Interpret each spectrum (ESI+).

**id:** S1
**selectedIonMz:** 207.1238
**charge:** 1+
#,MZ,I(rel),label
1,83.060,17,C4H7N2+
2,84.044,6,C4H6NO+
3,115.964,23,
4,124.087,41,C6H10N3+
5,133.975,5,
6,148.087,25,C8H10N3+
7,165.113,100,C8H13N4+
8,166.097,27,C8H12N3O+
9,184.000,5,
10,190.096,11,
11,207.124,24,C10H15N4O+ precursor
Interpretation: C10H15N4O+; most likely C10H14N4O as [M+H]+. No structure assigned. Retention 345 s.

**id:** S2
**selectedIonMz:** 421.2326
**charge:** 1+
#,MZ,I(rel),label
1,113.842,5,
2,146.982,41,C2H5NaO4P+
3,164.147,5,
4,221.056,10,C6H15NaO5P+
5,272.319,5,
6,321.144,45,C12H27NaO6P+
7,341.350,5,
8,421.231,100,C18H39NaO7P+ precursor
Interpretation: C18H39NaO7P+; most likely C18H39O7P as [M+Na]+. No structure assigned. Class: Organic phosphoric acids and derivatives. Retention 155 s.

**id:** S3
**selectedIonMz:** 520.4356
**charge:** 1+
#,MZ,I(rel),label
1,54.979,6,
2,57.070,11,C4H9+
3,71.086,7,C5H11+
4,149.060,10,C9H9O2+
5,169.004,10,
6,171.931,7,
7,177.055,100,C10H9O3+
Interpretation: C32H58NO4+; most likely C32H54O4 as [M+NH4]+. No structure assigned. Retention 218 s.

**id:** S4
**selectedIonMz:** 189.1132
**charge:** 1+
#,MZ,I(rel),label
1,61.982,4,
2,84.113,4,
3,84.887,4,
4,107.060,33,C6H7N2+
5,148.087,29,C8H10N3+
6,172.087,38,C10H10N3+
7,189.114,100,C10H13N4+ precursor
Interpretation: Composition C10H13N4+; not identified further. Retention 346 s.

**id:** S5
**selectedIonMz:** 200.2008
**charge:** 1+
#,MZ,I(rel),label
1,53.077,2,
2,57.070,5,C4H9+
3,64.978,3,
4,71.086,3,C5H11+
5,74.097,12,C4H12N+
6,88.076,18,C4H10NO+
7,100.075,4,C5H10NO+
8,102.091,11,C5H12NO+
9,117.960,14,
10,130.123,3,C7H16NO+
11,151.050,2,
12,167.984,3,
13,180.053,3,
14,200.201,100,C12H26NO+ precursor
Interpretation: C12H26NO+; most likely C12H25NO as [M+H]+. No structure assigned. Class: Fatty Acyls. Retention 150 s.
Possible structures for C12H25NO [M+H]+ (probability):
- N,N-diethyloctanamide, CCCCCCCC(=O)N(CC)CC 9%
- Dodecanamide, CCCCCCCCCCCC(N)=O 7%
- none of these 84%

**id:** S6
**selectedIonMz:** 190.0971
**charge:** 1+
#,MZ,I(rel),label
1,83.051,4,
2,86.026,4,
3,107.060,16,C6H7N2+
4,148.086,29,C8H10N3+
5,149.071,5,C8H9N2O+
6,172.086,8,C10H10N3+
7,190.097,100,C10H12N3O+ precursor
Interpretation: C10H12N3O+; most likely C10H11N3O as [M+H]+. No structure assigned. Retention 345 s.

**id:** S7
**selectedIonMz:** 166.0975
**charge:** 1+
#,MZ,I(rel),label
1,83.061,10,C4H7N2+
2,84.044,14,C4H6NO+
3,115.964,8,
4,124.087,92,C6H10N3+
5,125.071,7,C6H9N2O+
6,125.082,10,
7,149.071,16,C8H9N2O+
8,166.097,100,C8H12N3O+ precursor
Interpretation: Composition C8H12N3O+; not identified further. Retention 342 s.

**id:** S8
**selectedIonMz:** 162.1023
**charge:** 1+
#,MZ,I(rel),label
1,83.940,3,
2,110.071,5,C5H8N3+
3,111.968,8,
4,122.084,17,C7H10N2+•
5,129.979,4,
6,162.102,100,C9H12N3+ precursor
Interpretation: C9H12N3+; most likely C9H11N3 as [M+H]+. No structure assigned. Retention 345 s.

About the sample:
Acquired on: Q Exactive
Run type: blank
Method: C18 reverse phase, positive mode, Q Exactive
Data set: ONR Primary - Stool
